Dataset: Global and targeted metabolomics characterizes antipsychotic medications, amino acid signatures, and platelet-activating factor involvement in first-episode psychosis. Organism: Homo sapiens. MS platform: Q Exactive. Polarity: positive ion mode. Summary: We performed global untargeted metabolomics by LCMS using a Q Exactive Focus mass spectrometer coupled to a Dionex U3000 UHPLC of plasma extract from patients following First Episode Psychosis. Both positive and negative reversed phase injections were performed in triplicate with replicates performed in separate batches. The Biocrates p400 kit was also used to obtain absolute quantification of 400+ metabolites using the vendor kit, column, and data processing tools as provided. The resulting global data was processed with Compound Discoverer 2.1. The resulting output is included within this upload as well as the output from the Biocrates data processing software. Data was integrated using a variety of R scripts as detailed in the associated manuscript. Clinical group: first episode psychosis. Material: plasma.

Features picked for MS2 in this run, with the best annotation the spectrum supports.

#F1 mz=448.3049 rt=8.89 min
ABUNDANT (30-100%)	55.055 [C4H7+]	76.039 [C2H6NO2+]	79.054 [C6H7+]	91.054 [C7H7+]	105.070 [C8H9+]	337.252 [C24H33O+]	412.284 [C26H38NO3+]	430.294 [C26H40NO4+]	448.304 [C26H42NO5+ (precursor)]
LESS ABUNDANT (10-30%)	53.039 [C4H5+]	65.039 [C5H5+]	67.054 [C5H7+]	81.070 [C6H9+]	93.070 [C7H9+]	95.049 [C6H7O+]	95.085 [C7H11+]	115.054 [C9H7+]	119.086 [C9H11+]	128.062 [C10H8+•]	129.070 [C10H9+]	141.070 [C11H9+]	142.077 [C11H10+•]	145.101 [C11H13+]	158.081 [C7H12NO3+]	209.132 [C16H17+]	213.164 [C16H21+]	227.144 [C16H19O+]	319.242 [C24H31+]	338.256	413.288	431.300
LOW ABUNDANCE (0-10%)	107.086 [C8H11+]	143.085 [C11H11+]	159.117 [C12H15+]	199.148 [C15H19+]	227.180 [C17H23+]
-> Composition C26H42NO5+; not identified further. Confidence 1.00.

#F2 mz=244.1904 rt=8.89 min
ABUNDANT (30-100%)	55.055 [C4H7+]	226.180 [C13H24NO2+]
LESS ABUNDANT (10-30%)	57.070 [C4H9+]	69.070 [C5H9+]	81.070 [C6H9+]	95.086 [C7H11+]	227.183
LOW ABUNDANCE (0-10%)	55.018 [C3H3O+]	56.965	67.054 [C5H7+]	83.085 [C6H11+]	93.070 [C7H9+]	97.101 [C7H13+]	107.086 [C8H11+]
-> C13H26NO3+; most likely C13H25NO3 as [M+H]+. No structure assigned. Confidence 0.98.

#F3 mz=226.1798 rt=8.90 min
ABUNDANT (30-100%)	55.055 [C4H7+]	69.070 [C5H9+]	81.070 [C6H9+]	83.086 [C6H11+]	180.174 [C12H22N+]	226.180 [C13H24NO2+ (precursor)]
LESS ABUNDANT (10-30%)	55.018 [C3H3O+]	56.965	57.070 [C4H9+]	67.054 [C5H7+]	79.054 [C6H7+]	93.070 [C7H9+]	95.086 [C7H11+]	97.101 [C7H13+]	107.086 [C8H11+]	121.101 [C9H13+]	163.148 [C12H19+]
LOW ABUNDANCE (0-10%)	51.023	53.003 [C3HO+]	57.034 [C3H5O+]	90.976	97.065 [C6H9O+]	181.159 [C12H21O+]	198.185
-> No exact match. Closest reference: FA 13:1;O2 ([M+H-H2O]+ 227.1642), shifted by -0.9840 (+HN -O). That gives C13H24NO2+. Probably O replaced by NH (such as acid to amide); the site is not known. The formula is firmer than the structure. Co-elutes with F2, which gives this ion as a fragment: possibly formed in the source.

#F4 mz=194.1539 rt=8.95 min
ABUNDANT (30-100%)	194.154 [C12H20NO+ (precursor)]
LESS ABUNDANT (10-30%)	51.023 [C4H3+]	79.054 [C6H7+]
LOW ABUNDANCE (0-10%)	50.016 [C4H2+•]	53.003 [C3HO+]	53.940	55.055 [C4H7+]	56.050 [C3H6N+]	56.965	58.065 [C3H8N+]	66.938	67.054 [C5H7+]	70.065 [C4H8N+]	74.075	81.070 [C6H9+]	84.081 [C5H10N+]	91.054 [C7H7+]	91.925	95.085 [C7H11+]	98.061 [C5H8NO+]	118.955
-> Composition C12H20NO+; not identified further. Confidence 0.97.

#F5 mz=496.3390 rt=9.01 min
ABUNDANT (30-100%)	60.081 [C3H10N+]	71.073	86.096 [C5H12N+]	104.107 [C5H14NO+]	184.074 [C5H15NO4P+]	496.337 [C24H51NO7P+ (precursor)]
LESS ABUNDANT (10-30%)	98.984 [H4O4P+]
LOW ABUNDANCE (0-10%)	56.050 [C3H6N+]	58.065 [C3H8N+]	81.956	91.924	124.999 [C2H6O4P+]	220.268	282.910	325.736	450.144
-> Fragments are those of a lysophosphatidylcholine. Mass fits LPC 16:0, C24H50NO7P, as [M+H]+.

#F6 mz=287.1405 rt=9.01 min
ABUNDANT (30-100%)	57.070 [C4H9+]	175.015 [C6H8O4P+]	231.078 [C10H16O4P+]
LESS ABUNDANT (10-30%)	51.023 [C4H3+]	56.965
LOW ABUNDANCE (0-10%)	53.039 [C4H5+]	55.084	58.074	65.039 [C5H5+]	89.906	91.054 [C7H7+]	95.049 [C6H7O+]	183.799	194.905
-> C14H24O4P+; most likely C14H23O4P as [M+H]+. No structure assigned. Confidence 0.98.
Chance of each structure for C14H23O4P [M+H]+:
- (2,4-ditert-butylphenyl) dihydrogen phosphate, CC(C)(C)c1ccc(OP(=O)(O)O)c(C(C)(C)C)c1, p=0.33
- (3,5-ditert-butylphenyl) dihydrogen phosphate, CC(C)(C)c1cc(OP(=O)(O)O)cc(C(C)(C)C)c1, p=0.05
- none of these, p=0.62

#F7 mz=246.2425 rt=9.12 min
ABUNDANT (30-100%)	246.243 [C14H32NO2+ (precursor)]
LESS ABUNDANT (10-30%)	57.070 [C4H9+]	70.065	88.076
LOW ABUNDANCE (0-10%)	53.003	56.965	106.086	119.973	124.087
-> Composition C14H32NO2+; not identified further. Confidence 1.00.

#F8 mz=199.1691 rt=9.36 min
ABUNDANT (30-100%)	55.055 [C4H7+]	57.070 [C4H9+]	69.070 [C5H9+]
LESS ABUNDANT (10-30%)	53.002 [C3HO+]	55.935	74.096	83.085 [C6H11+]	97.101 [C7H13+]	107.086 [C8H11+]	111.080 [C7H11O+]
LOW ABUNDANCE (0-10%)	50.015	51.023 [C4H3+]	53.039 [C4H5+]	55.018 [C3H3O+]	56.965	67.054 [C5H7+]	71.085 [C5H11+]	79.021	79.054 [C6H7+]	81.070 [C6H9+]	91.925	95.049 [C6H7O+]	95.085 [C7H11+]	97.008	109.102 [C8H13+]	121.101 [C9H13+]	141.000	163.148 [C12H19+]	181.158 [C12H21O+]
-> Composition C12H23O2+; not identified further. Confidence 1.00.

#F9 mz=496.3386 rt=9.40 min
ABUNDANT (30-100%)	60.081 [C3H10N+]	71.073	86.096 [C5H12N+]	104.107 [C5H14NO+]	184.073 [C5H15NO4P+]	496.342 [C24H51NO7P+ (precursor)]
LESS ABUNDANT (10-30%)	98.984 [H4O4P+]
LOW ABUNDANCE (0-10%)	56.050 [C3H6N+]	125.000 [C2H6O4P+]	167.928	473.065
-> Fragments are those of a lysophosphatidylcholine. Mass fits LPC 16:0, C24H50NO7P, as [M+H]+.

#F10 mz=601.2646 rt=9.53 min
ABUNDANT (30-100%)	299.138 [C17H19N2O3+]
LESS ABUNDANT (10-30%)	300.142	301.154 [C17H21N2O3+]	303.134 [C16H19N2O4+]
LOW ABUNDANCE (0-10%)	71.050 [C4H7O+]	91.921	98.959	145.869	211.121	225.102 [C14H13N2O+]	272.100	285.123 [C16H17N2O3+]	382.787	499.058	601.268 [C33H37N4O7+ (precursor)]
-> C33H37N4O7+; most likely C33H36N4O7 as [M+H]+. No structure assigned. Likely class: Tetrapyrroles and derivatives. Confidence 0.91.

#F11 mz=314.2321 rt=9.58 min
ABUNDANT (30-100%)	85.028 [C4H5O2+]	314.232 [C17H32NO4+ (precursor)]
LESS ABUNDANT (10-30%)	60.081 [C3H10N+]
-> Composition C17H32NO4+; not identified further. Confidence 1.00.

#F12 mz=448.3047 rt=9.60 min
ABUNDANT (30-100%)	67.054 [C5H7+]	79.054 [C6H7+]	91.054 [C7H7+]	105.070 [C8H9+]	145.101 [C11H13+]	309.257 [C23H33+]	448.305 [C26H42NO5+ (precursor)]
LESS ABUNDANT (10-30%)	55.055 [C4H7+]	81.070 [C6H9+]	95.049 [C6H7O+]	129.070 [C10H9+]
LOW ABUNDANCE (0-10%)	50.937	53.039 [C4H5+]	55.985	65.039 [C5H5+]	76.039 [C2H6NO2+]	93.070 [C7H9+]	95.086 [C7H11+]	117.070 [C9H9+]	119.085 [C9H11+]	128.062 [C10H8+•]	131.086 [C10H11+]	141.070 [C11H9+]	143.085 [C11H11+]	147.117 [C11H15+]	149.133 [C11H17+]	163.148 [C12H19+]	199.148 [C15H19+]	237.884	274.042	310.260	337.252 [C24H33O+]	355.262 [C24H35O2+]
-> Composition C26H42NO5+; not identified further. Confidence 0.99.
